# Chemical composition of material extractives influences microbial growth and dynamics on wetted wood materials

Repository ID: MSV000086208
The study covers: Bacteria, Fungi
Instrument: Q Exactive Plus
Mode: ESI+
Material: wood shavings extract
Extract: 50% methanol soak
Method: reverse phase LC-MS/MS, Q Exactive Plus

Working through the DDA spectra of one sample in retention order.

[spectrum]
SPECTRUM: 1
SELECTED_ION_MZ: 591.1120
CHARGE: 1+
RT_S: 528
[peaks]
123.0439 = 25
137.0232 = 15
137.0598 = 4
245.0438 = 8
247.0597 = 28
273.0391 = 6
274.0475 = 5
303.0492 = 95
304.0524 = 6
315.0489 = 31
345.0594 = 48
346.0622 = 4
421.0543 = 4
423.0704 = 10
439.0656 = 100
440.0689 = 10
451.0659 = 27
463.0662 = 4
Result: Assigned ions: 439.0656 C22H15O10+, 345.0594 C17H13O8+, 303.0492 C15H11O7+. C30H23O13+; most likely C30H22O13 as [M+H]+. No structure assigned. (p = 0.94)

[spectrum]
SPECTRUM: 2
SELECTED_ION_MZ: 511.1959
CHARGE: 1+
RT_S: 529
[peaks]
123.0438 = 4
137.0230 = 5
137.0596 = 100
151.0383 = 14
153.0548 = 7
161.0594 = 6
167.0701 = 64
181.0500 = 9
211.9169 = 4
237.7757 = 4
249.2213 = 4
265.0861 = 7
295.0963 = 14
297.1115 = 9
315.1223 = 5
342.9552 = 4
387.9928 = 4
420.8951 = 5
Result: Peaks explained: 295.0963 C18H15O4+, 167.0701 C9H11O3+, 137.0596 C8H9O2+. Ion formula probably C28H31O9+. (p = 0.69)

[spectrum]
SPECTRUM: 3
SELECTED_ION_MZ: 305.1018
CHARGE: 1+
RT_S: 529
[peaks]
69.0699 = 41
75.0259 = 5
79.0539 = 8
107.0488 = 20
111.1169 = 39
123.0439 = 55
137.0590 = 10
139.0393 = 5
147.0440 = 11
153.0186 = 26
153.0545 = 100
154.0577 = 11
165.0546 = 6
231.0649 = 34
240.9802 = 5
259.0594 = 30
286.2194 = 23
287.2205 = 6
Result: Peaks explained: 153.0545 C8H9O3+, 123.0439 C7H7O2+, 69.0699 C5H9+. Ion formula C16H17O6+; adduct and structure open. (p = 1.00)

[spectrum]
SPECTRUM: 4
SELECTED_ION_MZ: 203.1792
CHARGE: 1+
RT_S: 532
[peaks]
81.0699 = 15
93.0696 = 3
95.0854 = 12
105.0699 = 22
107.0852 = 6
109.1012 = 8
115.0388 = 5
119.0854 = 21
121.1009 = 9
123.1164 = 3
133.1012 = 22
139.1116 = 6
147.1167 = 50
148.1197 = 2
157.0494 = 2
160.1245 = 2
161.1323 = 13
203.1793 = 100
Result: Fragments: 161.1323 C12H17+, 147.1167 C11H15+, 133.1012 C10H13+, 119.0854 C9H11+, 105.0699 C8H9+, 81.0699 C6H9+. Ion formula C15H23+; adduct and structure open. (p = 1.00)

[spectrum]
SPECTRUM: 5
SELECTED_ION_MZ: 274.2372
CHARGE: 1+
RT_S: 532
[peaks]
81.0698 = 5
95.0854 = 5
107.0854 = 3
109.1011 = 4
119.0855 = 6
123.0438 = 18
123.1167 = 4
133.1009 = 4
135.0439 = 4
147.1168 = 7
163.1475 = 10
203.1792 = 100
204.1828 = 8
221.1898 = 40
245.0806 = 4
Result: Peaks explained: 221.1898 C15H25O+, 203.1792 C15H23+. C15H32NO3+; most likely C15H28O3 as [M+NH4]+. No structure assigned. (p = 0.92)

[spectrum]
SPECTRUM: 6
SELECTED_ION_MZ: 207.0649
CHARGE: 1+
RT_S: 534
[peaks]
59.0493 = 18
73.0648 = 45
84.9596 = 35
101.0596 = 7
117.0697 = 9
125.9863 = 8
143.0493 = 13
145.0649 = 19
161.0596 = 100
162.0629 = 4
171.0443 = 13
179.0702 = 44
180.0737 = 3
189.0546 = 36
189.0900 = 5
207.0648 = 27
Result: Assigned ions: 189.0546 C11H9O3+, 179.0702 C10H11O3+, 161.0596 C10H9O2+, 145.0649 C10H9O+. Ion formula C11H11O4+; adduct and structure open. (p = 1.00)

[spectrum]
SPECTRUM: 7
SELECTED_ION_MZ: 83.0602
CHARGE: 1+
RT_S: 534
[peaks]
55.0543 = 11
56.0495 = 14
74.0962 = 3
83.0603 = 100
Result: C4H7N2+; most likely C4H6N2 as [M+H]+. No structure assigned. (p = 0.96).
Chance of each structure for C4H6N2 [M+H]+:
- Fomepizole, Cc1cn[nH]c1, p=0.38
- 4-methylimidazole, Cc1cnc[nH]1, p=0.07
- something else, p=0.55

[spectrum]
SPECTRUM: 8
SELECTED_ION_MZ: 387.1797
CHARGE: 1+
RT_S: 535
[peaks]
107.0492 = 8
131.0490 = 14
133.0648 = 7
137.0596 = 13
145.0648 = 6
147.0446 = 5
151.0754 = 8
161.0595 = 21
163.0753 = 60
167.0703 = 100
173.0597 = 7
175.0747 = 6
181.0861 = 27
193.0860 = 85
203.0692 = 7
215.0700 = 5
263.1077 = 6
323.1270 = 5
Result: Peaks explained: 193.0860 C11H13O3+, 181.0861 C10H13O3+, 167.0703 C9H11O3+, 163.0753 C10H11O2+. Ion formula C22H27O6+; adduct and structure open. (p = 0.95).
Chance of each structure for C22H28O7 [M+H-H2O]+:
- COCC=Cc1ccc(OC(CO)Cc2cc(OC)c(O)c(OC)c2)c(OC)c1 (in silico), p=0.12
- COCC=Cc1ccc(OC(COC)C(O)c2ccc(O)c(OC)c2)c(OC)c1, p=0.08
- something else, p=0.80

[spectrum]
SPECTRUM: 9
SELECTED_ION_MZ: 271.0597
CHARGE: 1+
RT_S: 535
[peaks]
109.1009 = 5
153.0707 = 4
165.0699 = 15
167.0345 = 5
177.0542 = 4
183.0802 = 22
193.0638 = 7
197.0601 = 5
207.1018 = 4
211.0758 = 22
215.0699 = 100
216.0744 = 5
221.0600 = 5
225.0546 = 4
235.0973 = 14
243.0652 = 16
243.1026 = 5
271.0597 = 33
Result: Peaks explained: 243.0652 C14H11O4+, 215.0699 C13H11O3+, 183.0802 C13H11O+. Ion formula C15H11O5+; adduct and structure open. (p = 1.00)

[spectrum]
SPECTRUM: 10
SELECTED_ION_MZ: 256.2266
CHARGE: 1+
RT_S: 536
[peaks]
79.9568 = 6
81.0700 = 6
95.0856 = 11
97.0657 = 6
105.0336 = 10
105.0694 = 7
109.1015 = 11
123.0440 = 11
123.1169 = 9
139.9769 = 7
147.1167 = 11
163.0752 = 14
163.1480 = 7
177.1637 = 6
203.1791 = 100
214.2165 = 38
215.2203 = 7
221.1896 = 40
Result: Fragment formulas: 221.1896 C15H25O+, 203.1791 C15H23+. Ion formula C15H30NO2+; adduct and structure open. (p = 0.98)

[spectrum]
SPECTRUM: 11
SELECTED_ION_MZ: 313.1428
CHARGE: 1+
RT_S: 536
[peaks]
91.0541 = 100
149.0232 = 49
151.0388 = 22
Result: Fragment formulas: 151.0388 C8H7O3+, 149.0232 C8H5O3+, 91.0541 C7H7+. Ion formula C19H21O4+; adduct and structure open. (p = 1.00)

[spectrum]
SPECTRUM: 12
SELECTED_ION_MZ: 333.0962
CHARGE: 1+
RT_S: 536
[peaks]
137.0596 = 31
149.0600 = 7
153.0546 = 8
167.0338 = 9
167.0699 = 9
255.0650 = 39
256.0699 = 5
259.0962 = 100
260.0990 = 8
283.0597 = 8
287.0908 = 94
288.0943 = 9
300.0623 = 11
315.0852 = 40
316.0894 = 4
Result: Fragment formulas: 315.0852 C17H15O6+, 287.0908 C16H15O5+, 259.0962 C15H15O4+, 255.0650 C15H11O4+. C17H17O7+; most likely C17H16O7 as [M+H]+. No structure assigned. (p = 0.99)

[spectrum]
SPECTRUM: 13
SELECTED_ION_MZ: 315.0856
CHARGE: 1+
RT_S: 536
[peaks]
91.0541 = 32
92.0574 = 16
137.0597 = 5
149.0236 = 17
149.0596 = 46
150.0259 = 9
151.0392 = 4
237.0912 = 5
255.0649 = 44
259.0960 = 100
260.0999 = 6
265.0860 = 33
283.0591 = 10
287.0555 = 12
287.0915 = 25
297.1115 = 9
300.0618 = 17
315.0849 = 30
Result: Assigned ions: 287.0915 C16H15O5+, 259.0960 C15H15O4+, 255.0649 C15H11O4+, 149.0596 C9H9O2+, 149.0236 C8H5O3+, 91.0541 C7H7+. Ion formula C17H15O6+; adduct and structure open. (p = 1.00)

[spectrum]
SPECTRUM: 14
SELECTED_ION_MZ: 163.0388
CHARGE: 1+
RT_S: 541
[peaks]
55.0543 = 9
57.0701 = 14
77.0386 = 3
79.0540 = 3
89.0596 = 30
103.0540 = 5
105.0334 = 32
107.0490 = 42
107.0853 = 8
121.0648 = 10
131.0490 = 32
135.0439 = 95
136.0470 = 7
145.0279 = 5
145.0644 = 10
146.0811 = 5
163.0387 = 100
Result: Peaks explained: 145.0279 C9H5O2+, 135.0439 C8H7O2+, 107.0490 C7H7O+, 105.0334 C7H5O+. Ion formula C9H7O3+; adduct and structure open. Possibly formed in the source. (p = 1.00)

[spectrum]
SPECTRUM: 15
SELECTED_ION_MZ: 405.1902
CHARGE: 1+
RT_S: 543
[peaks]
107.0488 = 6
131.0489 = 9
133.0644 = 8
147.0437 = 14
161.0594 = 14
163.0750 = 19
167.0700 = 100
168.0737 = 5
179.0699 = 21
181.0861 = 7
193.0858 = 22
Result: Peaks explained: 193.0858 C11H13O3+, 179.0699 C10H11O3+, 167.0700 C9H11O3+. Ion formula C22H29O7+; adduct and structure open. (p = 1.00)

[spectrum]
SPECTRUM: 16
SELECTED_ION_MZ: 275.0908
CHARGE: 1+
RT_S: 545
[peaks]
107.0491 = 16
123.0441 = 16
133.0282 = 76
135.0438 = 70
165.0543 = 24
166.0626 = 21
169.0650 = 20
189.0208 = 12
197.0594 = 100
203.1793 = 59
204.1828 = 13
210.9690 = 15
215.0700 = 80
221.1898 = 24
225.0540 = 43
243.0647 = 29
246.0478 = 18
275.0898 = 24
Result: Fragment formulas: 215.0700 C13H11O3+, 197.0594 C13H9O2+, 135.0438 C8H7O2+, 133.0282 C8H5O2+. C15H15O5+; most likely C15H14O5 as [M+H]+. No structure assigned. (p = 0.82).
Chance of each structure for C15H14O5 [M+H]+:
- COc1c(O)cc(C=Cc2cc(O)cc(O)c2)cc1O, p=0.41
- COc1c(O)cc(C=Cc2c(O)cccc2O)cc1O, p=0.06
- COc1c(O)ccc(C=Cc2cc(O)cc(O)c2)c1O, p=0.05
- something else, p=0.48

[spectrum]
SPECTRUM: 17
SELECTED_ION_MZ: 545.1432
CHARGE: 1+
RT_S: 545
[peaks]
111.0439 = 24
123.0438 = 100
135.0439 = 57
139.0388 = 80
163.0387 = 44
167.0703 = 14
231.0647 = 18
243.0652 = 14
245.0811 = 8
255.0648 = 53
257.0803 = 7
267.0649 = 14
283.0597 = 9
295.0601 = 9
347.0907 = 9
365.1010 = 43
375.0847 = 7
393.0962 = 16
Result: Peaks explained: 255.0648 C15H11O4+, 139.0388 C7H7O3+, 135.0439 C8H7O2+, 123.0438 C7H7O2+. Ion formula C30H25O10+; adduct and structure open. (p = 1.00)

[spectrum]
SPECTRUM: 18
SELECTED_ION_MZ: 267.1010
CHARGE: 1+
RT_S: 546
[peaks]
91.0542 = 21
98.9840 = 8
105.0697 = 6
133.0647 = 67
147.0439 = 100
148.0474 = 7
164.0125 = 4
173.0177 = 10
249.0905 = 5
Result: Ion formula C17H15O3+; adduct and structure open. (p = 0.99)

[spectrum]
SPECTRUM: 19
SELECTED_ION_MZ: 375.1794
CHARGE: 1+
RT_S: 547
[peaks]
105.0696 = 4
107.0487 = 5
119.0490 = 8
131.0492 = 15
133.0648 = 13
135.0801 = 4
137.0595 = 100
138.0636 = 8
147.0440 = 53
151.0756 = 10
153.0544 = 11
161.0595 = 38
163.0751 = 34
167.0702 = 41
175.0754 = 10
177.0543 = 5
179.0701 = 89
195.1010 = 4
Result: Assigned ions: 179.0701 C10H11O3+, 167.0702 C9H11O3+, 163.0751 C10H11O2+, 161.0595 C10H9O2+, 147.0440 C9H7O2+, 137.0595 C8H9O2+. Ion formula C21H27O6+; adduct and structure open. (p = 0.99)

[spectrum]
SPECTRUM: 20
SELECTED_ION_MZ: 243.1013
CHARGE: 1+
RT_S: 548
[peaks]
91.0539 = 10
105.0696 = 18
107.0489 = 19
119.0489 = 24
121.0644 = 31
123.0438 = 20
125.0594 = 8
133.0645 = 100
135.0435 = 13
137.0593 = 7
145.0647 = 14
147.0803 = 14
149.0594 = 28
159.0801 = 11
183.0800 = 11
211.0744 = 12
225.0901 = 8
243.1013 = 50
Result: Fragments: 149.0594 C9H9O2+, 133.0645 C9H9O+, 121.0644 C8H9O+. Ion formula C15H15O3+; adduct and structure open. (p = 1.00)

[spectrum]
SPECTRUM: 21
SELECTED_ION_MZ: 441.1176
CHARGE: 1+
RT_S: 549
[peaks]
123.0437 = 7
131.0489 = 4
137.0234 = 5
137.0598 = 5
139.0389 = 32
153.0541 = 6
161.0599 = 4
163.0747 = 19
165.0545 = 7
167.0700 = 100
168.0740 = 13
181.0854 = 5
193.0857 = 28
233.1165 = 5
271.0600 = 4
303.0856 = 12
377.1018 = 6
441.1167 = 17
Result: Ion formula probably C23H21O9+. This ion alone may not settle the call. (p = 0.66)

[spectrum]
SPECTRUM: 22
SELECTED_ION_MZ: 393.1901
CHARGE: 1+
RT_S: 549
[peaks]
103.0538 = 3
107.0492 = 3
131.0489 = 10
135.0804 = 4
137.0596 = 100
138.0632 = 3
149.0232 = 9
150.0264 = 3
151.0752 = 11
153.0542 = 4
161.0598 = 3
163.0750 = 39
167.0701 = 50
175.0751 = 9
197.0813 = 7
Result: Fragments: 167.0701 C9H11O3+, 163.0750 C10H11O2+, 137.0596 C8H9O2+. C21H29O7+; most likely C21H28O7 as [M+H]+. No structure assigned. (p = 0.98).
Chance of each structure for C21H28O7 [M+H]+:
- COc1cc(CC(CO)C(CO)Cc2cc(OC)c(O)c(OC)c2)ccc1O, p=0.44
- something else, p=0.56

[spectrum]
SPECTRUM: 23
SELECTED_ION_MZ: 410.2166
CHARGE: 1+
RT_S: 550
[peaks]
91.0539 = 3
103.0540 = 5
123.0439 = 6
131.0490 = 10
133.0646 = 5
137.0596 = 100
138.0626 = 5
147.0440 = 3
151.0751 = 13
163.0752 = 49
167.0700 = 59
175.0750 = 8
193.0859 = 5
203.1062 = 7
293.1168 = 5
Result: Main product ions: 175.0750 C11H11O2+, 167.0700 C9H11O3+, 163.0752 C10H11O2+, 151.0751 C9H11O2+, 137.0596 C8H9O2+, 131.0490 C9H7O+. C21H32NO7+; most likely C21H28O7 as [M+NH4]+. No structure assigned. (p = 0.99).
Chance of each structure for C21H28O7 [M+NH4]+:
- COc1cc(CC(CO)C(CO)Cc2cc(OC)c(O)c(OC)c2)ccc1O, p=0.43
- something else, p=0.57

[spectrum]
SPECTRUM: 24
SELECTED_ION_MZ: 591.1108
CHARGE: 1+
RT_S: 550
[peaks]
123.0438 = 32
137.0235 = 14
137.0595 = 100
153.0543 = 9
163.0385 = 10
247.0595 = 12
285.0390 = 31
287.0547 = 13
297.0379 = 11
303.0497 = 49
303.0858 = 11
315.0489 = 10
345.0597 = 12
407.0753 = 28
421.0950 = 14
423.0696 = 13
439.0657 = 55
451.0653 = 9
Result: Fragment formulas: 439.0657 C22H15O10+, 303.0497 C15H11O7+, 137.0595 C8H9O2+, 123.0438 C7H7O2+. C30H23O13+; most likely C30H22O13 as [M+H]+. No structure assigned. (p = 0.91)

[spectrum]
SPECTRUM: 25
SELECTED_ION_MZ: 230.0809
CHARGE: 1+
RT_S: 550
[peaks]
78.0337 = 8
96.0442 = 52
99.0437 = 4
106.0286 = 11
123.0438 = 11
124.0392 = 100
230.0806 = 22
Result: Assigned ions: 124.0392 C6H6NO2+, 123.0438 C7H7O2+, 106.0286 C6H4NO+, 96.0442 C5H6NO+. C13H12NO3+; most likely C13H11NO3 as [M+H]+. No structure assigned. (p = 0.99).
Chance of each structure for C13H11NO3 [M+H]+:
- (4-methoxyphenyl) pyridine-2-carboxylate, COc1ccc(OC(=O)c2ccccn2)cc1, p=0.19
- (2-methoxyphenyl) pyridine-2-carboxylate, COc1ccccc1OC(=O)c1ccccn1, p=0.04
- something else, p=0.77

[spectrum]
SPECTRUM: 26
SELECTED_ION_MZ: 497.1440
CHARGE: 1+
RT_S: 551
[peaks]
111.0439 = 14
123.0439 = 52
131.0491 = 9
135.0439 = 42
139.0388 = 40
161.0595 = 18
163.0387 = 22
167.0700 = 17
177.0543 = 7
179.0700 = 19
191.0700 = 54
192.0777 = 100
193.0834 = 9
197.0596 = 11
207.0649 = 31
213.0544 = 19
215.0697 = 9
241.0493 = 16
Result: Fragment formulas: 191.0700 C11H11O3+, 123.0439 C7H7O2+. C26H25O10+; most likely C26H24O10 as [M+H]+. No structure assigned. (p = 0.94)

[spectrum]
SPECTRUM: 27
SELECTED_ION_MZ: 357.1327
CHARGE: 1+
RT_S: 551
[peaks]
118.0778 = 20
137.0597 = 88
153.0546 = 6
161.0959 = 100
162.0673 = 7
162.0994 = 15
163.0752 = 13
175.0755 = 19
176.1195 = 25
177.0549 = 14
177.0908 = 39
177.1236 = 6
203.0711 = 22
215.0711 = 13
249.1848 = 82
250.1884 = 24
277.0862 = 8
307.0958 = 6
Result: Peaks explained: 177.0908 C11H13O2+, 175.0755 C11H11O2+, 161.0959 C11H13O+, 137.0597 C8H9O2+. Ion formula C20H21O6+; adduct and structure open. Possibly formed in the source. (p = 0.94)

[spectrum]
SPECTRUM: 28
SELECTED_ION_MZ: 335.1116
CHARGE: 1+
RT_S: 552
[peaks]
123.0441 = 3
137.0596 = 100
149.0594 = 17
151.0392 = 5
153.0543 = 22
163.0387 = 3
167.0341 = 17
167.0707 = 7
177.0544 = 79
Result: Peaks explained: 177.0544 C10H9O3+, 167.0707 C9H11O3+, 167.0341 C8H7O4+, 153.0543 C8H9O3+, 149.0594 C9H9O2+, 137.0596 C8H9O2+. C17H19O7+; most likely C17H18O7 as [M+H]+. No structure assigned. (p = 0.82)

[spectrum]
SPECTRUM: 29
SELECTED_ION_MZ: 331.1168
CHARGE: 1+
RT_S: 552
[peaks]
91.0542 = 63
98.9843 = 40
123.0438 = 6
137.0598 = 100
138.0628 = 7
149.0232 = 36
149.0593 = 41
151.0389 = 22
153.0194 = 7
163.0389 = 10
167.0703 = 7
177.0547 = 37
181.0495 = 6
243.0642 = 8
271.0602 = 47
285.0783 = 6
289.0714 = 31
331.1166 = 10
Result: Peaks explained: 271.0602 C15H11O5+, 149.0593 C9H9O2+, 137.0598 C8H9O2+, 91.0542 C7H7+. Ion formula C18H19O6+; adduct and structure open. (p = 0.91).
Chance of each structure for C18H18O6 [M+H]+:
- COc1cc(C=CC(=O)OCCc2ccc(O)c(O)c2)ccc1O, p=0.12
- Melilotocarpan C, COc1ccc2c(c1O)OCC1c3ccc(OC)c(OC)c3OC21, p=0.08
- Ficusal, COc1cc(C2Oc3c(OC)cc(C=O)cc3C2CO)ccc1O, p=0.05
- something else, p=0.75
